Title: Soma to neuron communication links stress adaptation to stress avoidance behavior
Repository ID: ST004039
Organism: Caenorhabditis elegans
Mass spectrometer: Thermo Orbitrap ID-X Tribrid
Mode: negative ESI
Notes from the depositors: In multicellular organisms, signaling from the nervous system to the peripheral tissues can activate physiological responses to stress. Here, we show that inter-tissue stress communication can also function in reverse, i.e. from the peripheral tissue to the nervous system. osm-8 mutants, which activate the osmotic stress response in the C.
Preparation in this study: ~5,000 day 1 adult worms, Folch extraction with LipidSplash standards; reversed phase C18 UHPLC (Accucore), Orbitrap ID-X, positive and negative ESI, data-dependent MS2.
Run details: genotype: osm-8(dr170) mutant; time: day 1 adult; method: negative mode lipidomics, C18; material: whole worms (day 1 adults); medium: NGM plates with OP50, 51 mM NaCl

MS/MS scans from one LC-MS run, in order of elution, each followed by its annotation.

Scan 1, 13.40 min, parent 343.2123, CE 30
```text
• 59.0139 / 100 "C2H3O2-"
• 87.0086 / 48 "C3H3O3-"
• 283.2672 / 31
• 189.1717 / 31
• 71.0469 / 29
```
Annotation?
The ion is C18H31O6-. Estimated probability 0.95.

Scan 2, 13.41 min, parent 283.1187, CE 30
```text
• 83.0500 / 100 "C5H7O-"
• 57.0345 / 65 "C3H5O-"
• 59.0136 / 51 "C2H3O2-"
• 99.0455 / 51 "C5H7O2-"
• 266.2732 / 50
```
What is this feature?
The ion is C14H19O6-. Estimated probability 0.91.

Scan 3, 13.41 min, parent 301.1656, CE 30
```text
• 59.0138 / 100 "C2H3O2-"
• 301.1653 / 56 "C15H25O6- (precursor)"
• 87.0086 / 37 "C3H3O3-"
• 121.0293 / 29 "C7H5O2-"
• 91.8742 / 25
```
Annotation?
The ion is C15H25O6-. Estimated probability 0.98.

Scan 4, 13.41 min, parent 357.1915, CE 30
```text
• 59.0139 / 100 "C2H3O2-"
• 87.0087 / 61 "C3H3O3-"
• 357.1878 / 41 "C18H29O7- (precursor)"
• 297.1743 / 35
• 194.0132 / 28
```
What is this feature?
The ion is C18H29O7-. Estimated probability 0.97.

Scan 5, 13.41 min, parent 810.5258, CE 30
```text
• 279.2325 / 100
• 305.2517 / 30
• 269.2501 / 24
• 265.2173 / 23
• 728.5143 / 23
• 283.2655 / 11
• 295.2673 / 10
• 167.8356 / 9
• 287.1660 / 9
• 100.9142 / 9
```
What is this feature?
Unassigned.

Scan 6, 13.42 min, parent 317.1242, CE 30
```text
• 59.0139 / 100 "C2H3O2-"
• 99.0452 / 50 "C5H7O2-"
• 87.0086 / 35 "C3H3O3-"
• 57.0346 / 18 "C3H5O-"
• 116.0937 / 14
• 128.9283 / 13
```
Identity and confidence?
The ion is C14H21O8-. Estimated probability 0.95.

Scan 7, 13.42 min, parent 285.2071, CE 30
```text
• 59.0138 / 100 "C2H3O2-"
• 285.2066 / 91 "C16H29O4- (precursor)"
• 121.0293 / 50 "C7H5O2-"
• 267.1978 / 37
• 87.0090 / 31 "C3H3O3-"
• 275.9708 / 26
```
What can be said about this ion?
The ion is C16H29O4-. Estimated probability 1.00.

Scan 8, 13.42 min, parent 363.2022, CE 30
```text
• 59.0140 / 100 "C2H3O2-"
• 57.0344 / 37 "C3H5O-"
• 99.0454 / 36 "C5H7O2-"
• 113.0615 / 30 "C6H9O2-"
• 343.2013 / 26
```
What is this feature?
The ion is C17H31O8-. Estimated probability 0.94.

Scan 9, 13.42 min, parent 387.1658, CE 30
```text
• 59.0137 / 100 "C2H3O2-"
• 141.0171 / 43
• 87.0091 / 33 "C3H3O3-"
• 113.0611 / 21 "C6H9O2-"
• 64.9126 / 18
```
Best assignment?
The ion is C18H27O9-. Estimated probability 0.91.

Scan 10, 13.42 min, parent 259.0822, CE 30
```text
• 87.0085 / 100 "C3H3O3-"
• 59.0140 / 57 "C2H3O2-"
• 143.0716 / 28 "C7H11O3-"
• 57.0346 / 16 "C3H5O-"
• 121.0289 / 14 "C7H5O2-"
• 113.0613 / 14 "C6H9O2-"
• 199.0950 / 13
• 171.0038 / 13
```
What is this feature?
The ion is C11H15O7-. Estimated probability 0.99.

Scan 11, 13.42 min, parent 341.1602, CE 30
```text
• 59.0139 / 100 "C2H3O2-"
• 87.9940 / 92
• 99.0445 / 91 "C5H7O2-"
• 136.0808 / 82
```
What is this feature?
The ion is C17H25O7-. Estimated probability 0.93.

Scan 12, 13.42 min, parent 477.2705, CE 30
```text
• 59.0138 / 100 "C2H3O2-"
• 97.0659 / 32 "C6H9O-"
• 59.0173 / 28
• 63.0056 / 25
• 108.1064 / 25
• 113.0615 / 24 "C6H9O2-"
• 61.9890 / 22
```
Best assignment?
The ion is C23H41O10-. Another ion of the same compound would help confirm this. Estimated probability 0.92.

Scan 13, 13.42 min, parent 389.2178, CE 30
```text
• 59.0138 / 100 "C2H3O2-"
• 99.0456 / 7 "C5H7O2-"
• 87.0089 / 6 "C3H3O3-"
• 389.2194 / 6 "C19H33O8- (precursor)"
• 113.0610 / 5 "C6H9O2-"
• 256.2923 / 5
• 78.0127 / 5
• 83.0103 / 5
```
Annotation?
The ion is C19H33O8-. Estimated probability 0.95.

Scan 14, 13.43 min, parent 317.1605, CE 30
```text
• 59.0138 / 100 "C2H3O2-"
• 99.0450 / 56 "C5H7O2-"
• 317.1604 / 33 "C15H25O7- (precursor)"
• 87.0086 / 32 "C3H3O3-"
• 57.0346 / 22 "C3H5O-"
• 235.9738 / 20
• 143.0712 / 17 "C7H11O3-"
• 113.0606 / 16 "C6H9O2-"
• 257.1404 / 14 "C13H21O5- (C2H4O2 lost)"
• 234.9756 / 12
```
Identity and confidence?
The ion is C15H25O7-. Estimated probability 0.97.

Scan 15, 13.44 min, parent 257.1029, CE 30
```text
• 257.1022 / 100 "C12H17O6- (precursor)"
• 59.0139 / 53 "C2H3O2-"
• 87.0090 / 52 "C3H3O3-"
• 73.0298 / 48 "C3H5O2-"
• 153.0927 / 42 "C9H13O2-"
• 57.0346 / 36 "C3H5O-"
• 59.9002 / 33
• 149.1628 / 33
• 181.0207 / 31
```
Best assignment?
The ion is C12H17O6-. Estimated probability 0.99.

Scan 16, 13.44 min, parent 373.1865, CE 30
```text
• 59.0137 / 100 "C2H3O2-"
• 87.0088 / 30 "C3H3O3-"
• 113.0613 / 21 "C6H9O2-"
• 357.1513 / 17
• 119.8341 / 17
• 313.1647 / 17 "C16H25O6- (C2H4O2 lost)"
• 286.9040 / 15
```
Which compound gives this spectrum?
The ion is C18H29O8-. Estimated probability 0.98.

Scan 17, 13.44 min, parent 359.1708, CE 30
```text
• 59.0138 / 100 "C2H3O2-"
• 87.0085 / 17 "C3H3O3-"
• 87.0455 / 15 "C4H7O2-"
• 149.9686 / 13
```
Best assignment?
The ion is C17H27O8-. Estimated probability 0.97.

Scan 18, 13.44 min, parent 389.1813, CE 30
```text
• 59.0138 / 100 "C2H3O2-"
• 329.1656 / 6
• 330.1150 / 6
• 57.0343 / 6 "C3H5O-"
• 143.0719 / 5 "C7H11O3-"
• 383.6601 / 5
```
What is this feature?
The ion is C18H29O9-. Estimated probability 0.92.

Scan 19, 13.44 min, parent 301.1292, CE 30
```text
• 59.0137 / 100 "C2H3O2-"
• 127.0396 / 26 "C6H7O3-"
• 99.0454 / 23 "C5H7O2-"
```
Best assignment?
The ion is C14H21O7-. Estimated probability 0.91.

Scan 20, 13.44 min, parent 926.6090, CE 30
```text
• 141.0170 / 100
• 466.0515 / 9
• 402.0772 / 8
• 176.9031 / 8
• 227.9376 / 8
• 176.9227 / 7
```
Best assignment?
Unknown.

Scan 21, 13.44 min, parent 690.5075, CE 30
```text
• 241.2177 / 100 "C15H29O2-"
• 269.2491 / 52 "C17H33O2-"
• 255.2320 / 39 "C16H31O2-"
• 78.8717 / 17
• 242.2213 / 17
• 205.9570 / 16
```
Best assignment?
Lipid PE 32:0 (C37H74NO8P, [M-H]-); chains and positions are not fixed. Estimated probability 0.92.

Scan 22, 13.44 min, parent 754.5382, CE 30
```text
• 305.2487 / 100 "C20H33O2-"
• 279.2337 / 44 "C18H31O2-"
• 269.2480 / 38 "C17H33O2-"
• 293.2492 / 33 "C19H33O2-"
• 281.2496 / 28
• 295.2664 / 23
• 140.0125 / 11 "C2H7NO4P-"
• 754.5399 / 10 "C42H77NO8P- (precursor)"
• 438.2412 / 8 "C23H37NO5P-"
• 327.9565 / 8
```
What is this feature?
[M-H]- of PE 37:3, C42H78NO8P (rule-based lipid annotation).

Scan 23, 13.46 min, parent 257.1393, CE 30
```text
• 257.1402 / 100 "C13H21O5- (precursor)"
• 153.0925 / 56 "C9H13O2-"
• 155.0715 / 47 "C8H11O3-"
• 59.0140 / 42 "C2H3O2-"
• 57.0349 / 41 "C3H5O-"
• 86.9779 / 28
• 123.0813 / 27 "C8H11O-"
• 87.0088 / 26 "C3H3O3-"
• 223.1482 / 24
```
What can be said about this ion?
The ion is C13H21O5-. Estimated probability 0.97.

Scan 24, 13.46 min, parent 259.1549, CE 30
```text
• 87.0086 / 100 "C3H3O3-"
• 59.0139 / 76 "C2H3O2-"
• 259.1561 / 52 "C13H23O5- (precursor)"
• 143.0715 / 25 "C7H11O3-"
• 99.0454 / 18 "C5H7O2-"
• 179.8838 / 17
• 198.1313 / 17
• 73.0297 / 16 "C3H5O2-"
• 78.0915 / 15
• 165.0821 / 14
```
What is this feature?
The ion is C13H23O5-. Estimated probability 1.00.

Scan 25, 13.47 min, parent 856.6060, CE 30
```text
• 279.2333 / 100 "C18H31O2-"
• 295.2640 / 46 "C19H35O2-"
• 782.5718 / 29 "C44H81NO8P- (C3H6O2 lost)"
• 281.2480 / 10 "C18H33O2-"
• 327.0971 / 7
```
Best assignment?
Fragments are those of a phosphatidylcholine. Mass fits PC 18:2_19:1, C45H84NO8P, as [M+CH3COO]-. Double-bond positions are not determined.

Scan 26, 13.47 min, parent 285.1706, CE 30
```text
• 59.0140 / 100 "C2H3O2-"
• 121.0290 / 48 "C7H5O2-"
• 267.1975 / 35
• 129.8331 / 32
```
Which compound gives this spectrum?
The ion is C15H25O5-. Estimated probability 0.92.

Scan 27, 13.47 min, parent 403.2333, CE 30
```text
• 59.0138 / 100 "C2H3O2-"
• 113.0607 / 36 "C6H9O2-"
• 97.0659 / 27 "C6H9O-"
• 87.0093 / 26 "C3H3O3-"
• 232.0935 / 24
• 109.1342 / 22
```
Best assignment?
The ion is C20H35O8-. Estimated probability 0.98.

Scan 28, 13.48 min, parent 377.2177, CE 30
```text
• 59.0139 / 100 "C2H3O2-"
• 73.0296 / 49 "C3H5O2-"
• 61.9885 / 39
• 65.0006 / 35
```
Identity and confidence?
The ion is C18H33O8-. Estimated probability 0.92.

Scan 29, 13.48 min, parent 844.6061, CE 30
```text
• 281.2485 / 100 "C18H33O2-"
• 295.2640 / 34 "C19H35O2-"
• 770.5701 / 28 "C43H81NO8P- (C3H6O2 lost)"
• 267.2323 / 27 "C17H31O2-"
• 771.5799 / 6
• 506.3274 / 4
• 282.2536 / 4
• 168.0433 / 3
• 224.0715 / 2
• 296.2706 / 2
```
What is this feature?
Fragments are those of a phosphatidylcholine. Mass fits PC 18:1_18:1, C44H84NO8P, as [M+CH3COO]-.

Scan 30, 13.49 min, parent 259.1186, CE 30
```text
• 259.1191 / 100 "C12H19O6- (precursor)"
• 87.0086 / 67 "C3H3O3-"
• 59.0138 / 62 "C2H3O2-"
• 99.0456 / 22 "C5H7O2-"
• 57.0347 / 21 "C3H5O-"
• 143.0724 / 16
• 111.0817 / 15 "C7H11O-"
• 110.8734 / 14
• 219.9616 / 14
• 67.0324 / 13
```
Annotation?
The ion is C12H19O6-. Estimated probability 1.00.
